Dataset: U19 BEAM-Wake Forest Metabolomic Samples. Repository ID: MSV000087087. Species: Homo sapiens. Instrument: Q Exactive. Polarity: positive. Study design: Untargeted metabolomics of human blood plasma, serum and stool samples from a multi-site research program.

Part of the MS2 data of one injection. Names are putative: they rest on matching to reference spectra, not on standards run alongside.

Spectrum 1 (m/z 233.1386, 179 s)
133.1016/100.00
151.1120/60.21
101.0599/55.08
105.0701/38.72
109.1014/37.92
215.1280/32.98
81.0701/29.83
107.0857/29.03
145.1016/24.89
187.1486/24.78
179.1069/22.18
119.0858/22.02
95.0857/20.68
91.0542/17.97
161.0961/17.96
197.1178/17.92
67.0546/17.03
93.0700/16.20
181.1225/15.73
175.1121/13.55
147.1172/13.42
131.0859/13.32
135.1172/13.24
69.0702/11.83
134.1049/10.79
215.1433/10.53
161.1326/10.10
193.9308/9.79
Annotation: Ion C11H21O5+, likely [M+H]+ of C11H20O5; structure open. Confidence 0.95.

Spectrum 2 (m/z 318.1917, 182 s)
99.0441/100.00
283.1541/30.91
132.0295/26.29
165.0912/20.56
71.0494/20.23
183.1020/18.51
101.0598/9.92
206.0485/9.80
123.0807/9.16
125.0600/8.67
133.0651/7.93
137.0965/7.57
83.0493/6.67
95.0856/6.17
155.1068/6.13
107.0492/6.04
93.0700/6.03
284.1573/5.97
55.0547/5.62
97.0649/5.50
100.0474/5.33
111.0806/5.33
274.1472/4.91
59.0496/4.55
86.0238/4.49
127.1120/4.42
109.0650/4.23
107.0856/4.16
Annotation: Composition C15H28NO6+; not identified further. Confidence 0.99.

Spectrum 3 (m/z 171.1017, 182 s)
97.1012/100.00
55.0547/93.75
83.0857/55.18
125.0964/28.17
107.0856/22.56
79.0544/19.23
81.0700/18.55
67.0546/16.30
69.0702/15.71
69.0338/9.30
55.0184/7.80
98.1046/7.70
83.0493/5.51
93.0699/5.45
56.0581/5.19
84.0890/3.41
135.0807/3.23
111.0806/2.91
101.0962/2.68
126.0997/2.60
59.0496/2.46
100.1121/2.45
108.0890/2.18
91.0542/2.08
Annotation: Composition C9H15O3+; not identified further. Class: Lactones. Confidence 1.00.

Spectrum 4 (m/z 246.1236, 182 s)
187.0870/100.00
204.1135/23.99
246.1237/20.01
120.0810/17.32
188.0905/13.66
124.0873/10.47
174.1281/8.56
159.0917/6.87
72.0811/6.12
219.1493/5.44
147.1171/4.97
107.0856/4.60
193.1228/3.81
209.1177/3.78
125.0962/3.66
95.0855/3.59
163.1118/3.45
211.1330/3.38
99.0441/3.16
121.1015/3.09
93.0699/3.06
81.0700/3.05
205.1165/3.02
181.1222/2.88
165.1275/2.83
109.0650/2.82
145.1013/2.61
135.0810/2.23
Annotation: Fragments: 204.1135 C11H14N3O+, 187.0870 C11H11N2O+, 174.1281 C12H16N+, 159.0917 C10H11N2+, 124.0873 C6H10N3+, 120.0810 C8H10N+. Ion C13H16N3O2+, likely [M+H]+ of C13H15N3O2; structure open. Confidence 0.91.
Candidates for C13H15N3O2 [M+H]+, with the chance of each: CC(=O)NC1CC2C(=O)Nc3ccccc3N2C1: 0.10 | 4-Acetamidoantipyrine, CC(=O)Nc1c(C)n(C)n(-c2ccccc2)c1=O: 0.03 | something else: 0.87

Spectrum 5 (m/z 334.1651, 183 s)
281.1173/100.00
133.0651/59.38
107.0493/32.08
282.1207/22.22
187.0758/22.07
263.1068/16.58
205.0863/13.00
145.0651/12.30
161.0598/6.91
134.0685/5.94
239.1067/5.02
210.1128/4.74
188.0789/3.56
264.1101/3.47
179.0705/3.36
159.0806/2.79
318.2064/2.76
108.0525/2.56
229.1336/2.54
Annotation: Fragment formulas: 281.1173 C18H17O3+, 133.0651 C9H9O+, 107.0493 C7H7O+. Ion C18H24NO5+, likely [M+NH4]+ of C18H20O5; structure open. Confidence 0.97.

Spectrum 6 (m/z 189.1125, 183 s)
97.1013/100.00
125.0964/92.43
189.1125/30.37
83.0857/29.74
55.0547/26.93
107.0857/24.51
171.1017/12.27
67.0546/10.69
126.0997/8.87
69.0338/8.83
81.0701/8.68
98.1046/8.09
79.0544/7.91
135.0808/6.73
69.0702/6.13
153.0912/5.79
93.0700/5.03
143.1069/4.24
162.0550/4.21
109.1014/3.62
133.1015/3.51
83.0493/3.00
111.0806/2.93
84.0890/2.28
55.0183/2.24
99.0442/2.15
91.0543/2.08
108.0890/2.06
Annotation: [M+H]+ of Azelaic acid (C9H16O4); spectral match. O=C(O)CCCCCCCC(=O)O Shorthand FA 9:1;O2. Class: Lipids and lipid-like molecules / Fatty Acyls.

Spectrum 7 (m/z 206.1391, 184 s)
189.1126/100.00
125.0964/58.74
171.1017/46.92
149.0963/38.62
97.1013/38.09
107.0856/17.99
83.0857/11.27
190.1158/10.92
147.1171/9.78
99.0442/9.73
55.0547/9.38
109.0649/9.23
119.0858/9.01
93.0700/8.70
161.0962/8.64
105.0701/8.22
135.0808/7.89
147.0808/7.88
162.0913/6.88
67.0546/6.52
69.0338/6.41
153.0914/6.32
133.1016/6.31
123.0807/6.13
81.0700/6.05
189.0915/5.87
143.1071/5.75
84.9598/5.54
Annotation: Fragment formulas: 189.1126 C9H17O4+, 171.1017 C9H15O3+, 125.0964 C8H13O+, 107.0856 C8H11+, 97.1013 C7H13+, 83.0857 C6H11+. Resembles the [M+NH4]+ spectrum of Ambrosic acid (C=C(C(=O)O)C1CC2(C)C(=O)CCC23OC1CC3C, m/z 282.1700); the precursor differs by -C6H4. Ion C9H20NO4+, neutral C9H16O4. Treat the relationship as a lead only.

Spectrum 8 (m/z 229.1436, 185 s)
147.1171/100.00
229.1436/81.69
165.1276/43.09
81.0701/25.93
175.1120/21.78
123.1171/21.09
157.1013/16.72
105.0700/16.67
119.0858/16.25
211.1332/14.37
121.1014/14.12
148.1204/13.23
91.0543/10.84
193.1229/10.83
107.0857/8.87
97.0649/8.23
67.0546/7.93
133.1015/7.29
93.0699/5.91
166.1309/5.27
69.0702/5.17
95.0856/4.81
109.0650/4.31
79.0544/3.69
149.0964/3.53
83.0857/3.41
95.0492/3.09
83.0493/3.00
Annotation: Fragments: 175.1120 C12H15O+, 165.1276 C11H17O+, 147.1171 C11H15+, 81.0701 C6H9+. C12H20O4, [M+H]+: FA 12:2;O2 or an isomer (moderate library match). Belongs to fatty acid.

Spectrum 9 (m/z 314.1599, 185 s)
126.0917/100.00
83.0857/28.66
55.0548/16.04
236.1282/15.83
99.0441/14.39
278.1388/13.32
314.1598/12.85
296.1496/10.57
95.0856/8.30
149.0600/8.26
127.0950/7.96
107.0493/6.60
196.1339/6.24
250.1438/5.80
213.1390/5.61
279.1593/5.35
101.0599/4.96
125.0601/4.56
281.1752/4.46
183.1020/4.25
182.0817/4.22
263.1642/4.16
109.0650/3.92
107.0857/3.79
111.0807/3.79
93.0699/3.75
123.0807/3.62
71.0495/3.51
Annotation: Peaks explained: 126.0917 C7H12NO+, 83.0857 C6H11+, 55.0548 C4H7+. Composition C15H24NO6+; not identified further. Confidence 0.97.

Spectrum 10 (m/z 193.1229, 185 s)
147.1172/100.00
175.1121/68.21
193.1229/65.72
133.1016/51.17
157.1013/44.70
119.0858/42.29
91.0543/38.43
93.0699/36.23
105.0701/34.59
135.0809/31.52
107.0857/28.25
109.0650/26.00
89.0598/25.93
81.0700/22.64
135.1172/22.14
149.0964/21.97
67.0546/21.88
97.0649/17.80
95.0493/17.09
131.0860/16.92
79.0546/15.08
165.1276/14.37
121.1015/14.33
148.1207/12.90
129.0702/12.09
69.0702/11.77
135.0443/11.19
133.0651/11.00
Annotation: Main product ions: 175.1121 C12H15O+, 147.1172 C11H15+. Composition C12H17O2+; not identified further. Confidence 1.00.

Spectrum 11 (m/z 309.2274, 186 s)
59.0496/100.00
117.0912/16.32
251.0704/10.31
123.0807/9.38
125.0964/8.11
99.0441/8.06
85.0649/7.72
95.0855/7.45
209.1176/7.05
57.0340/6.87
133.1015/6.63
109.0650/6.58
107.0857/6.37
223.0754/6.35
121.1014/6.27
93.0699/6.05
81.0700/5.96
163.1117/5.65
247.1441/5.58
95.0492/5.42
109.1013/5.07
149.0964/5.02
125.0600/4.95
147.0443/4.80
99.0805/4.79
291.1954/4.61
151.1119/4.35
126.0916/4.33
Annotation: Ion C15H33O6+, likely [M+H]+ of C15H32O6; structure open. Confidence 0.95.
Candidates for C15H32O6 [M+H]+, with the chance of each: PPG (5), CC(O)COC(C)COC(C)COC(C)COC(C)CO: 0.19 | CC(O)COCC(C)OC(C)COCC(C)OC(C)CO: 0.04 | something else: 0.77

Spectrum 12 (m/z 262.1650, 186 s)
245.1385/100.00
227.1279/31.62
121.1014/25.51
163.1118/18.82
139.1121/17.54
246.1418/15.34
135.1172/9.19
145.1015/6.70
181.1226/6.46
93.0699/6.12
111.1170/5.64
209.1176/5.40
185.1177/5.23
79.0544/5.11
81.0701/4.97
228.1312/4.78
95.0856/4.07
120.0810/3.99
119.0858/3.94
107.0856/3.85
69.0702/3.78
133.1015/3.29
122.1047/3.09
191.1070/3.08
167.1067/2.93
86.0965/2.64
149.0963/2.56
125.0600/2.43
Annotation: Composition C12H24NO5+; not identified further. Confidence 1.00.
